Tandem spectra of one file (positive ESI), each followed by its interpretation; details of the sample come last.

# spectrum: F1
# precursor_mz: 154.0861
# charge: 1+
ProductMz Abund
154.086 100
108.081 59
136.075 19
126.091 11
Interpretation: The ion is C8H12NO2+. Observed at 1.9 min. Collision energy 50.
Peak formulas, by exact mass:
  154.086 C8H12NO2+ (precursor)
  136.075 C8H10NO+ (loss of H2O)
  126.091 C7H12NO+ (loss of CO)
  108.081 C7H10N+ (loss of CH2O2)

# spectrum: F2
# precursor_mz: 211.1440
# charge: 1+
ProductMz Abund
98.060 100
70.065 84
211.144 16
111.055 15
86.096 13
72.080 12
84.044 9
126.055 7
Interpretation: The ion is C11H19N2O2+. Class: Carboxylic acids and derivatives. Observed at 1.9 min. Collision energy 50.
Peak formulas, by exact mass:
  211.144 C11H19N2O2+ (precursor)
  126.055 C6H8NO2+ (loss of C5H11N)
  111.055 C5H7N2O+ (loss of C6H12O)
  98.060 C5H8NO+ (loss of C6H11NO)
  86.096 C5H12N+ (loss of C6H7NO2)
  84.044 C4H6NO+ (loss of C7H13NO)
  72.080 C4H10N+ (loss of C7H9NO2)
  70.065 C4H8N+ (loss of C7H11NO2)

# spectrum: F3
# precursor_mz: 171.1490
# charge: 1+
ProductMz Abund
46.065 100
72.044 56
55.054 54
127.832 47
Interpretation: C9H19N2O+; most likely C9H18N2O as [M+H]+. No structure assigned. Observed at 2.8 min. Collision energy 50.
Peak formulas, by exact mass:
  72.044 C3H6NO+ (loss of C6H13N)
  55.054 C4H7+ (loss of C5H12N2O)
  46.065 C2H8N+ (loss of C7H11NO)

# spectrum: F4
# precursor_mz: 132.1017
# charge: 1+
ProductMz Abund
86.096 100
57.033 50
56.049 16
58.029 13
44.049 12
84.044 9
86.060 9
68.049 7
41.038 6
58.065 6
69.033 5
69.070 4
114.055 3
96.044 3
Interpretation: The ion is C6H14NO2+. Class: Carboxylic acids and derivatives. Observed at 2.8 min. Collision energy 50.
Peak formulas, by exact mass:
  86.096 C5H12N+ (loss of CH2O2)
  86.060 C4H8NO+ (loss of C2H6O)
  84.044 C4H6NO+ (loss of C2H8O)
  69.070 C5H9+ (loss of CH5NO2)
  69.033 C4H5O+ (loss of C2H9NO)
  68.049 C4H6N+ (loss of C2H8O2)
  58.065 C3H8N+ (loss of C3H6O2)
  58.029 C2H4NO+ (loss of C4H10O)
  57.033 C3H5O+ (loss of C3H9NO)
  56.049 C3H6N+ (loss of C3H8O2)
  44.049 C2H6N+ (loss of C4H8O2)
  41.038 C3H5+ (loss of C3H9NO2)

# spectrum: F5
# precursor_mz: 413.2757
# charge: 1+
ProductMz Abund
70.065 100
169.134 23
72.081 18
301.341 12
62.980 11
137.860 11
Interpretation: C20H37N4O5+; most likely C20H36N4O5 as [M+H]+. No structure assigned. Class: Polypeptides. Observed at 2.5 min. Collision energy 50.
Possible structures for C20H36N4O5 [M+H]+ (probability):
  CC(C)C(NC(=O)C(NC(=O)C(NC(=O)C1CCCN1)C(C)C)C(C)C)C(=O)O (in silico) (0.20)
  not listed (0.80)
Peak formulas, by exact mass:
  169.134 C9H17N2O+
  72.081 C4H10N+
  70.065 C4H8N+

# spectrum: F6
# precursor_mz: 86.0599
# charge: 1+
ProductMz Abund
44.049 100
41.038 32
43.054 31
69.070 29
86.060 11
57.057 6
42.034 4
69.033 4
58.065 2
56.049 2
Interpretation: C4H8NO+; most likely C4H7NO as [M+H]+. No structure assigned. Observed at 2.8 min. Collision energy 50.
Possible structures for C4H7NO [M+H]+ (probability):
  pyrrolidin-3-one, O=C1CCNC1 (0.10)
  2-methylazetidin-3-one, CC1NCC1=O (0.03)
  not listed (0.87)
Peak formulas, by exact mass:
  86.060 C4H8NO+ (precursor)
  44.049 C2H6N+ (loss of C2H2O)
  43.054 C3H7+ (loss of HNCO)
  42.034 C2H4N+ (loss of C2H4O)
  41.038 C3H5+ (loss of CH3NO)

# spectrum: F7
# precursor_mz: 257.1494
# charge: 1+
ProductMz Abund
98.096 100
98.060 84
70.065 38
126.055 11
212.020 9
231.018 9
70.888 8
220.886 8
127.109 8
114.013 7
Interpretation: C12H21N2O4+; most likely C12H20N2O4 as [M+H]+. No structure assigned. Class: Carboxylic acids and derivatives. Observed at 2.1 min. Collision energy 50.
Possible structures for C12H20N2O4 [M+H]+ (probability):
  CCC(C)C(NC(=O)CN1CCCC1=O)C(=O)O (0.10)
  CC(C)CC(NC(=O)C1CCCN1C=O)C(=O)O (in silico) (0.06)
  CCC(C)C(NC(=O)C1CCCN1C=O)C(=O)O (in silico) (0.05)
  CC(C)CC(NC(=O)CN1CCCC1=O)C(=O)O (0.03)
  not listed (0.76)
Peak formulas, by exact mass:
  126.055 C6H8NO2+ (loss of C6H13NO2)
  98.096 C6H12N+ (loss of C6H9NO4)
  98.060 C5H8NO+ (loss of C7H13NO3)
  70.065 C4H8N+ (loss of C8H13NO4)

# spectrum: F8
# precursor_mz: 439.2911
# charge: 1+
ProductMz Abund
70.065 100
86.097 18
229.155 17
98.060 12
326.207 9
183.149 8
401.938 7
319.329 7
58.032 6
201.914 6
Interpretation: C22H39N4O5+; most likely C22H38N4O5 as [M+H]+. No structure assigned. Class: Polypeptides. Observed at 2.6 min. Collision energy 50.
Possible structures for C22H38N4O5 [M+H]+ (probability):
  CC(C)CC(N)C(=O)N1CCCC1C(=O)N1CCCC1C(=O)NC(CC(C)C)C(=O)O (0.04)
  CCC(C)C(NC(=O)C1CCCN1C(=O)C1CCCN1C(=O)C(N)CC(C)C)C(=O)O (in silico) (0.04)
  CCC(C)C(N)C(=O)N1CCCC1C(=O)N1CCCC1C(=O)NC(C(=O)O)C(C)CC (in silico) (0.03)
  CCC(C)C(N)C(=O)N1CCCC1C(=O)N1CCCC1C(=O)NC(CC(C)C)C(=O)O (in silico) (0.03)
  not listed (0.86)
Peak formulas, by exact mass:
  326.207 C16H28N3O4+ (loss of C6H11NO)
  229.155 C11H21N2O3+
  183.149 C10H19N2O+
  98.060 C5H8NO+
  86.097 C5H12N+
  70.065 C4H8N+

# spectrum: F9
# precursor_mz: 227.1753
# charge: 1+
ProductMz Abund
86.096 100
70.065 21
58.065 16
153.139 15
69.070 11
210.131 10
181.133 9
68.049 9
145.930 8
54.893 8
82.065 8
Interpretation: The ion is C12H23N2O2+. Class: Carboxylic acids and derivatives. Observed at 2.0 min. Collision energy 50.
Peak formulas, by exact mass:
  181.133 C10H17N2O+ (loss of C2H6O)
  153.139 C9H17N2+ (loss of C3H6O2)
  86.096 C5H12N+ (loss of C7H11NO2)
  82.065 C5H8N+ (loss of C7H15NO2)
  70.065 C4H8N+ (loss of C8H15NO2)
  69.070 C5H9+ (loss of C7H14N2O2)
  68.049 C4H6N+ (loss of C8H17NO2)
  58.065 C3H8N+ (loss of C9H15NO2)

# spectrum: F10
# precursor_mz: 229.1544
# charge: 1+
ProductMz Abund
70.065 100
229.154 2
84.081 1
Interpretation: The ion is C11H21N2O3+. Observed at 1.9 min. Collision energy 50.
Peak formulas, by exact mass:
  229.154 C11H21N2O3+ (precursor)
  70.065 C4H8N+ (loss of C7H13NO3)

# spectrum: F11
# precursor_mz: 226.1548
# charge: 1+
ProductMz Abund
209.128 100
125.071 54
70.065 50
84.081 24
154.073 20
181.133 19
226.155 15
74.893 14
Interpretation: C11H20N3O2+; most likely C11H19N3O2 as [M+H]+. No structure assigned. Class: Carboxylic acids and derivatives. Observed at 2.2 min. Collision energy 50.
Possible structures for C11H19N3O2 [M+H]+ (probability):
  NCCCCC1NC(=O)C2CCCN2C1=O (0.30)
  not listed (0.70)
Peak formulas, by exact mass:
  226.155 C11H20N3O2+ (precursor)
  209.128 C11H17N2O2+ (loss of NH3)
  181.133 C10H17N2O+ (loss of CH3NO)
  154.073 C7H10N2O2+•
  125.071 C6H9N2O+ (loss of C5H11NO)
  84.081 C5H10N+ (loss of C6H10N2O2)
  70.065 C4H8N+ (loss of C7H12N2O2)

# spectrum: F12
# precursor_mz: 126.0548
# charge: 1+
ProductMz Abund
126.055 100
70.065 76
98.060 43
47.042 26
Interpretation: The ion is C6H8NO2+. Observed at 2.0 min. Collision energy 50.
Peak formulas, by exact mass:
  126.055 C6H8NO2+ (precursor)
  98.060 C5H8NO+ (loss of CO)
  70.065 C4H8N+ (loss of C2O2)

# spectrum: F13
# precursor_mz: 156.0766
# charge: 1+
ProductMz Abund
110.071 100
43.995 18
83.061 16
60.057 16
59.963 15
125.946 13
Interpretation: C6H10N3O2+; most likely C6H9N3O2 as [M+H]+. No structure assigned. Class: Carboxylic acids and derivatives. Observed at 2.3 min. Collision energy 50.
Possible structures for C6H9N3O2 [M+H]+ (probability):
  histidine, NC(Cc1c[nH]cn1)C(=O)O (0.44)
  not listed (0.56)
Peak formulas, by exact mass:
  110.071 C5H8N3+ (loss of CH2O2)
  83.061 C4H7N2+ (loss of C2H3NO2)

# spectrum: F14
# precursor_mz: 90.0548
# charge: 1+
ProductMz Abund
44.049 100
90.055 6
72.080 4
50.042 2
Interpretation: The ion is C3H8NO2+. Observed at 2.3 min. Collision energy 50.
Possible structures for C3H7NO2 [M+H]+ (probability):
  Alanine, CC(N)C(=O)O (0.26)
  Sarcosine, CNCC(=O)O (0.04)
  beta-Alanine, NCCC(=O)O (0.03)
  not listed (0.67)
Peak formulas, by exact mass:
  90.055 C3H8NO2+ (precursor)
  44.049 C2H6N+ (loss of CH2O2)

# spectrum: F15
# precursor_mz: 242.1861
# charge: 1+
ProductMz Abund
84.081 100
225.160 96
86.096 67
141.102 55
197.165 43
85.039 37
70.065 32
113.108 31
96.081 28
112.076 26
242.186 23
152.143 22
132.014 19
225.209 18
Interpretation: The ion is C12H24N3O2+. Observed at 1.9 min. Collision energy 50.
Peak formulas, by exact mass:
  242.186 C12H24N3O2+ (precursor)
  225.160 C12H21N2O2+ (loss of NH3)
  197.165 C11H21N2O+ (loss of CH3NO)
  152.143 C10H18N+ (loss of C2H6N2O2)
  141.102 C7H13N2O+ (loss of C5H11NO)
  113.108 C6H13N2+ (loss of C6H11NO2)
  112.076 C6H10NO+ (loss of C6H14N2O)
  96.081 C6H10N+ (loss of C6H14N2O2)
  86.096 C5H12N+ (loss of C7H12N2O2)
  85.039 C3H5N2O+ (loss of C9H19NO)
  84.081 C5H10N+ (loss of C7H14N2O2)
  70.065 C4H8N+ (loss of C8H16N2O2)

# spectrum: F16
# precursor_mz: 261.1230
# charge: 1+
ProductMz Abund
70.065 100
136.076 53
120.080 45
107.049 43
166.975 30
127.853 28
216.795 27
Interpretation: cyclo(tyrosyl-prolyl), O=C1NC(Cc2ccc(O)cc2)C(=O)N2CCCC12 or a close isomer (C14H16N2O3, [M+H]+). Class: Carboxylic acids and derivatives. Observed at 2.3 min. Collision energy 50.
Possible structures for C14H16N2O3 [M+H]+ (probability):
  cyclo(tyrosyl-prolyl), O=C1NC(Cc2ccc(O)cc2)C(=O)N2CCCC12 (0.45)
  not listed (0.55)
Peak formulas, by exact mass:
  136.076 C8H10NO+ (loss of C6H7NO2)
  120.080 C8H10N+ (loss of C6H7NO3)
  107.049 C7H7O+ (loss of C7H10N2O2)
  70.065 C4H8N+ (loss of C10H9NO3)

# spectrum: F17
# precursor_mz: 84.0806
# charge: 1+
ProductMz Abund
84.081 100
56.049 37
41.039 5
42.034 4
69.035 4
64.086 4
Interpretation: The ion is C5H10N+. Observed at 2.6 min. Collision energy 50.
Peak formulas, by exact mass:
  84.081 C5H10N+ (precursor)
  56.049 C3H6N+ (loss of C2H4)
  42.034 C2H4N+ (loss of C3H6)
  41.039 C3H5+ (loss of C2H5N)

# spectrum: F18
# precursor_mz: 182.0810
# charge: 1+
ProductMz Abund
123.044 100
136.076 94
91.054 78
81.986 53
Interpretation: C9H12NO3+; most likely C9H11NO3 as [M+H]+. No structure assigned. Observed at 2.6 min. Collision energy 50.
Possible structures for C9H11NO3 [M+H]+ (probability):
  Tyrosine, NC(Cc1ccc(O)cc1)C(=O)O (0.26)
  3-Hydroxyphenylalanine, NC(Cc1cccc(O)c1)C(=O)O (0.09)
  o-Tyrosine, NC(Cc1ccccc1O)C(=O)O (0.04)
  not listed (0.61)
Peak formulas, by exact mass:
  136.076 C8H10NO+ (loss of CH2O2)
  123.044 C7H7O2+ (loss of C2H5NO)
  91.054 C7H7+ (loss of C2H5NO3)

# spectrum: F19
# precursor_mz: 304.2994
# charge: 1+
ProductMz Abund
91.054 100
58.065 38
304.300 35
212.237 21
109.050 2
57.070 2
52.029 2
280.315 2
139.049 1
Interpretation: Benzododecinium, CCCCCCCCCCCC[N+](C)(C)Cc1ccccc1 or a close isomer (C21H38N, [M]+). Class: Benzene and substituted derivatives. Observed at 2.2 min. Collision energy 50.
Possible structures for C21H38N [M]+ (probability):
  Benzododecinium, CCCCCCCCCCCC[N+](C)(C)Cc1ccccc1 (0.97)
  not listed (0.03)
Peak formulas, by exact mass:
  304.300 C21H38N+ (precursor)
  212.237 C14H30N+ (loss of C7H8)
  91.054 C7H7+
  58.065 C3H8N+

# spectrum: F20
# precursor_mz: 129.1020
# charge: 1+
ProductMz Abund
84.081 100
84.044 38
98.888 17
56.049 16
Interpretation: C6H13N2O+; most likely C6H12N2O as [M+H]+. No structure assigned. Class: Carboxylic acids and derivatives. Observed at 2.9 min. Collision energy 50.
Peak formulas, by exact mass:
  84.081 C5H10N+ (loss of CH3NO)
  84.044 C4H6NO+ (loss of C2H7N)
  56.049 C3H6N+ (loss of C3H7NO)

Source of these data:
Organism: Escherichia coli
MS platform: Thermo Orbitrap Exploris 240
Material: culture supernatant
Dose: 4x MIC
Time: 4 h
Strain: clinical isolate
Title: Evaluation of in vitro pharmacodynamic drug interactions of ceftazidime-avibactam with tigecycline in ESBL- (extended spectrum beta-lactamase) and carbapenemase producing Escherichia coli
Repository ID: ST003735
